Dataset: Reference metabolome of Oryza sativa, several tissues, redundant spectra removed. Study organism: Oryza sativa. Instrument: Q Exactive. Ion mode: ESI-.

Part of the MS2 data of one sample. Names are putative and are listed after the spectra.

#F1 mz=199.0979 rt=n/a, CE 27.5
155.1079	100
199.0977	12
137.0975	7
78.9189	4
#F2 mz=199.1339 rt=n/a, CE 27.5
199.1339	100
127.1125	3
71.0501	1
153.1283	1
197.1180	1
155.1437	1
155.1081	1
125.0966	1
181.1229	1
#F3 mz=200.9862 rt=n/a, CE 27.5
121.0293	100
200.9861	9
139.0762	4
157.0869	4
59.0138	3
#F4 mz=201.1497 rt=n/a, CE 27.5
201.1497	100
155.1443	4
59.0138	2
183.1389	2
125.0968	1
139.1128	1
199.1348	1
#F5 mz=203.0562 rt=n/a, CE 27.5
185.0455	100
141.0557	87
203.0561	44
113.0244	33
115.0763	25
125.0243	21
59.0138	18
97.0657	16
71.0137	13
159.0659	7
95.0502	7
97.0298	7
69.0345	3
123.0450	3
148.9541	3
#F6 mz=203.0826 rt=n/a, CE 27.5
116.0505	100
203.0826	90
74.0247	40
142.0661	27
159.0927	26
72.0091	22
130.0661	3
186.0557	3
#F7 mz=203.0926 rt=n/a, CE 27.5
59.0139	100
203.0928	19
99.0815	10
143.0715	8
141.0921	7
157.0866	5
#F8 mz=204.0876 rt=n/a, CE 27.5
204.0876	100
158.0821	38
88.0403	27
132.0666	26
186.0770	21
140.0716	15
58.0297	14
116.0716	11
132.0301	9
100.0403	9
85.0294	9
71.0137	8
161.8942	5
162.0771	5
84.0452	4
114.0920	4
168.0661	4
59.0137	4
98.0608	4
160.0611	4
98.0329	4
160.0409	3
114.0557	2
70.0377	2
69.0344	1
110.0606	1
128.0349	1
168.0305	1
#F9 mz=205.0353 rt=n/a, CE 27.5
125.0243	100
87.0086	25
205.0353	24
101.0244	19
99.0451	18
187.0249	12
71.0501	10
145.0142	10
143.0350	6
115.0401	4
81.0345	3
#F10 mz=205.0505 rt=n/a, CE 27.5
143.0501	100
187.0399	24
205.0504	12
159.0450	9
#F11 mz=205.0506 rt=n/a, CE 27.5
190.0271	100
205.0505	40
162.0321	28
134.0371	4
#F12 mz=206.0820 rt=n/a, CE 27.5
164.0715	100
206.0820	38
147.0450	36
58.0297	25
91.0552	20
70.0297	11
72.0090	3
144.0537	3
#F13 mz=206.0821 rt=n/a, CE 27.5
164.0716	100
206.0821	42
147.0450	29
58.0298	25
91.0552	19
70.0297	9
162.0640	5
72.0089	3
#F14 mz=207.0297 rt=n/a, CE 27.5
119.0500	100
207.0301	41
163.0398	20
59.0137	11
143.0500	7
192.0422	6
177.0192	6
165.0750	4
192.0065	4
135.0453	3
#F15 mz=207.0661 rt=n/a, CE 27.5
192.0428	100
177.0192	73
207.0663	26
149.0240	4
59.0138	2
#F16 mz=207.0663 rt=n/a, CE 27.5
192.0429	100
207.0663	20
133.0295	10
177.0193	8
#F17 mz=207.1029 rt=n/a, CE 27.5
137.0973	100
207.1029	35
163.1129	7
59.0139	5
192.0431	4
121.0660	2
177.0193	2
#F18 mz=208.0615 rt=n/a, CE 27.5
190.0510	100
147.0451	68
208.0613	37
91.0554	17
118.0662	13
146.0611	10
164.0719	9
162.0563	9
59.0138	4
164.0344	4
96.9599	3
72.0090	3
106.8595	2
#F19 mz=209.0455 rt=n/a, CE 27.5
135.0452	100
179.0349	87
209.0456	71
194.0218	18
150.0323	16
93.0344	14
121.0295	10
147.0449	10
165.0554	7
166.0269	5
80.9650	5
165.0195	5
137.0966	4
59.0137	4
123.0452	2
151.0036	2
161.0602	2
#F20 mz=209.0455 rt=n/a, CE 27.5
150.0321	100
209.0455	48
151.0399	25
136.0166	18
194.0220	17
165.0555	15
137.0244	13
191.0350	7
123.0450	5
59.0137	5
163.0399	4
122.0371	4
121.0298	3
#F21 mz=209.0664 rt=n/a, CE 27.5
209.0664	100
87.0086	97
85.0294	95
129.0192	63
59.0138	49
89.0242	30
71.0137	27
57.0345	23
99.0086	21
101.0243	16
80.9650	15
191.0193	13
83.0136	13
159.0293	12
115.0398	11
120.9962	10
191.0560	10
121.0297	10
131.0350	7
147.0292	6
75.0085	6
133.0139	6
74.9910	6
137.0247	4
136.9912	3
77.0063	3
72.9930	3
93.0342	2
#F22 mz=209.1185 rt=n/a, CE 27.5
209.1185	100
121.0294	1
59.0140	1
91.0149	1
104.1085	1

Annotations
F1 (199.0979): Likely formula C10H16O4 ([M-H]-, ion C10H15O4-).
Peak formulas, by exact mass: m/z 137.0975 C9H13O-; m/z 155.1079 C9H15O2-; m/z 199.0977 precursor
Ranked candidates for C10H16O4 [M-H]-: 11% 2,7-dimethyloct-4-enedioic acid, CC(CC=CCC(C)C(=O)O)C(=O)O; 7% 2,6R-Dimethyl-2E-octen-1,8-dioic acid, CC(=CCCC(C)CC(=O)O)C(=O)O; 82% other
F2 (199.1339): Ion formula C11H19O3-; adduct and structure open.
Peak formulas, by exact mass: m/z 71.0501 C4H7O-; m/z 125.0966 C8H13O-; m/z 127.1125 C8H15O-; m/z 153.1283 C10H17O-; m/z 155.1081 C9H15O2-; m/z 155.1437 C10H19O-; m/z 181.1229 C11H17O2-; m/z 199.1339 precursor
F3 (200.9862): Likely formula C7H6O5S ([M-H]-, ion C7H5O5S-).
Peak formulas, by exact mass: m/z 121.0293 C7H5O2-; m/z 200.9861 precursor
Ranked candidates for C7H6O5S [M-H]-: 13% benzoic acid sulfate, O=C(OS(=O)(=O)O)c1ccccc1; 4% O=Cc1cccc(OS(=O)(=O)O)c1; 83% other
F4 (201.1497): Ion formula C11H21O3-; adduct and structure open.
Peak formulas, by exact mass: m/z 59.0138 C2H3O2-; m/z 125.0968 C8H13O-; m/z 139.1128 C9H15O-; m/z 155.1443 C10H19O-; m/z 183.1389 C11H19O2-; m/z 201.1497 precursor
F5 (203.0562): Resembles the [M-H]- spectrum of Tricarballylic acid (O=C(O)CC(CC(=O)O)C(=O)O, m/z 175.0248); the precursor differs by +C2H4. So [M-H]- of C8H12O6. The scaffold is a hypothesis.
Peak formulas, by exact mass: m/z 59.0138 C2H3O2-; m/z 69.0345 C4H5O-; m/z 71.0137 C3H3O2-; m/z 97.0657 C6H9O-; m/z 113.0244 C5H5O3-; m/z 115.0763 C6H11O2-; m/z 141.0557 C7H9O3-; m/z 159.0659 C7H11O4-; m/z 185.0455 C8H9O5-; m/z 203.0561 precursor
F6 (203.0826): Neutral formula C11H12N2O2 ([M-H]-); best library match Tryptophan, SMILES NC(Cc1c[nH]c2ccccc12)C(=O)O.
Peak formulas, by exact mass: m/z 72.0091 C2H2NO2-; m/z 74.0247 C2H4NO2- glycinate; m/z 116.0505 C8H6N-; m/z 130.0661 C9H8N-; m/z 142.0661 C10H8N-; m/z 159.0927 C10H11N2-; m/z 186.0557 C11H8NO2-; m/z 203.0826 precursor
F7 (203.0926): Ion formula C9H15O5-; adduct and structure open.
Peak formulas, by exact mass: m/z 59.0139 C2H3O2-; m/z 99.0815 C6H11O-; m/z 141.0921 C8H13O2-; m/z 143.0715 C7H11O3-; m/z 157.0866 C8H13O3-; m/z 203.0928 precursor
F8 (204.0876): Best ion formula, uncertain: C8H14NO5-.
Peak formulas, by exact mass: m/z 58.0297 C2H4NO-; m/z 59.0137 C2H3O2-; m/z 71.0137 C3H3O2-; m/z 84.0452 C4H6NO-; m/z 85.0294 C4H5O2-; m/z 88.0403 C3H6NO2-; m/z 98.0608 C5H8NO-; m/z 100.0403 C4H6NO2-; m/z 114.0557 C5H8NO2-; m/z 114.0920 C6H12NO-; m/z 116.0716 C5H10NO2-; m/z 132.0301 C4H6NO4-; m/z 132.0666 C5H10NO3-; m/z 140.0716 C7H10NO2-; m/z 158.0821 C7H12NO3-; m/z 160.0611 C6H10NO4-; m/z 162.0771 C6H12NO4-; m/z 168.0661 C8H10NO3-; m/z 186.0770 C8H12NO4-; m/z 204.0876 precursor
F9 (205.0353): [M-H]- of 2-methylcitrate (C7H10O7); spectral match. CC(C(=O)O)C(O)(CC(=O)O)C(=O)O. Compound class: Organic acids and derivatives > Carboxylic acids and derivatives.
Peak formulas, by exact mass: m/z 71.0501 C4H7O-; m/z 81.0345 C5H5O-; m/z 87.0086 C3H3O3-; m/z 99.0451 C5H7O2-; m/z 101.0244 C4H5O3-; m/z 125.0243 C6H5O3-; m/z 143.0350 C6H7O4-; m/z 187.0249 C7H7O6-; m/z 205.0353 precursor
F10 (205.0505): Ion formula C11H9O4-; adduct and structure open.
Peak formulas, by exact mass: m/z 143.0501 C10H7O-; m/z 159.0450 C10H7O2-; m/z 187.0399 C11H7O3-; m/z 205.0504 precursor
F11 (205.0506): Ion formula C11H9O4-; adduct and structure open.
Peak formulas, by exact mass: m/z 162.0321 C9H6O3-•; m/z 190.0271 C10H6O4-•; m/z 205.0505 precursor
F12 (206.0820): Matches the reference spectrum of N-acetylphenylalanine. Formula C11H13NO3, ion [M-H]-, structure CC(=O)NC(Cc1ccccc1)C(=O)O. Compound class: Carboxylic acids and derivatives.
Peak formulas, by exact mass: m/z 58.0297 C2H4NO-; m/z 70.0297 C3H4NO-; m/z 72.0090 C2H2NO2-; m/z 91.0552 C7H7-; m/z 147.0450 C9H7O2-; m/z 164.0715 C9H10NO2-; m/z 206.0820 precursor
F13 (206.0821): [M-H]-, C11H13NO3, CC(=O)NC(Cc1ccccc1)C(=O)O, N-acetylphenylalanine [level 2].
Peak formulas, by exact mass: m/z 58.0298 C2H4NO-; m/z 70.0297 C3H4NO-; m/z 72.0089 C2H2NO2-; m/z 91.0552 C7H7-; m/z 147.0450 C9H7O2-; m/z 164.0716 C9H10NO2-; m/z 206.0821 precursor
F14 (207.0297): Likely formula C10H8O5 ([M-H]-, ion C10H7O5-).
Peak formulas, by exact mass: m/z 59.0137 C2H3O2-; m/z 119.0500 C8H7O-; m/z 163.0398 C9H7O3-; m/z 177.0192 C9H5O4-; m/z 207.0301 precursor
Ranked candidates for C10H8O5 [M-H]-: 4% 5-[(E)-2-carboxyethenyl]-2-hydroxybenzoic acid, O=C(O)C=Cc1ccc(O)c(C(=O)O)c1; 3% 4-(2-carboxyethenyl)-2-hydroxybenzoic acid, O=C(O)C=Cc1ccc(C(=O)O)c(O)c1; 3% 2-(4-hydroxy-3-oxo-1H-2-benzofuran-1-yl)acetic acid, O=C(O)CC1OC(=O)c2c(O)cccc21; 90% other
F15 (207.0661): Ion formula C11H11O4-; adduct and structure open. Class: Indanes.
Peak formulas, by exact mass: m/z 149.0240 C8H5O3-; m/z 177.0192 C9H5O4-; m/z 192.0428 C10H8O4-•; m/z 207.0663 precursor
F16 (207.0663): [M-H]-, C11H12O4, COC(=O)C=Cc1ccc(O)c(OC)c1, Methyl ferulate [level 2]. (Phenylpropanoids and polyketides > Cinnamic acids and derivatives).
Peak formulas, by exact mass: m/z 133.0295 C8H5O2-; m/z 177.0193 C9H5O4-; m/z 192.0429 C10H8O4-•; m/z 207.0663 precursor
F17 (207.1029): Ion formula C12H15O3-; adduct and structure open.
Peak formulas, by exact mass: m/z 59.0139 C2H3O2-; m/z 137.0973 C9H13O-; m/z 163.1129 C11H15O-; m/z 207.1029 precursor
F18 (208.0615): Ion formula C10H10NO4-; adduct and structure open.
Peak formulas, by exact mass: m/z 59.0138 C2H3O2-; m/z 91.0554 C7H7-; m/z 118.0662 C8H8N-; m/z 146.0611 C9H8NO-; m/z 147.0451 C9H7O2-; m/z 162.0563 C9H8NO2-; m/z 164.0719 C9H10NO2-; m/z 190.0510 C10H8NO3-; m/z 208.0613 precursor
F19 (209.0455): Likely formula C10H10O5 ([M-H]-, ion C10H9O5-).
Peak formulas, by exact mass: m/z 59.0137 C2H3O2-; m/z 93.0344 C6H5O-; m/z 121.0295 C7H5O2-; m/z 135.0452 C8H7O2-; m/z 147.0449 C9H7O2-; m/z 150.0323 C8H6O3-•; m/z 165.0195 C8H5O4-; m/z 165.0554 C9H9O3-; m/z 179.0349 C9H7O4-; m/z 194.0218 C9H6O5-•; m/z 209.0456 precursor
F20 (209.0455): Likely formula C10H10O5 ([M-H]-, ion C10H9O5-).
Peak formulas, by exact mass: m/z 59.0137 C2H3O2-; m/z 123.0450 C7H7O2-; m/z 136.0166 C7H4O3-•; m/z 137.0244 C7H5O3-; m/z 150.0321 C8H6O3-•; m/z 151.0399 C8H7O3-; m/z 165.0555 C9H9O3-; m/z 191.0350 C10H7O4-; m/z 194.0220 C9H6O5-•; m/z 209.0455 precursor
Ranked candidates for C10H10O5 [M-H]-: 26% 3-(4-hydroxy-3-methoxyphenyl)oxirane-2-carboxylic acid, COc1cc(C2OC2C(=O)O)ccc1O; 3% COc1ccc2c(c1)C(O)C(O)C(=O)O2 (in silico); 71% other
F21 (209.0664): Likely formula C7H14O7 ([M-H]-, ion C7H13O7-).
Peak formulas, by exact mass: m/z 57.0345 C3H5O-; m/z 59.0138 C2H3O2-; m/z 71.0137 C3H3O2-; m/z 75.0085 C2H3O3-; m/z 83.0136 C4H3O2-; m/z 85.0294 C4H5O2-; m/z 87.0086 C3H3O3-; m/z 89.0242 C3H5O3-; m/z 99.0086 C4H3O3-; m/z 101.0243 C4H5O3-; m/z 115.0398 C5H7O3-; m/z 129.0192 C5H5O4-; m/z 131.0350 C5H7O4-; m/z 133.0139 C4H5O5-; m/z 147.0292 C5H7O5-; m/z 159.0293 C6H7O5-; m/z 191.0560 C7H11O6-; m/z 209.0664 precursor
Ranked candidates for C7H14O7 [M-H]-: 12% 2,4,5,6-tetrahydroxy-3-methoxyhexanoic acid, COC(C(O)C(=O)O)C(O)C(O)CO (in silico); 3% COC(CO)C(O)C(O)C(O)C(=O)O (in silico); 85% other
F22 (209.1185): Ion formula C12H17O3-; adduct and structure open.
Peak formulas, by exact mass: m/z 59.0140 C2H3O2-; m/z 121.0294 C7H5O2-; m/z 209.1185 precursor
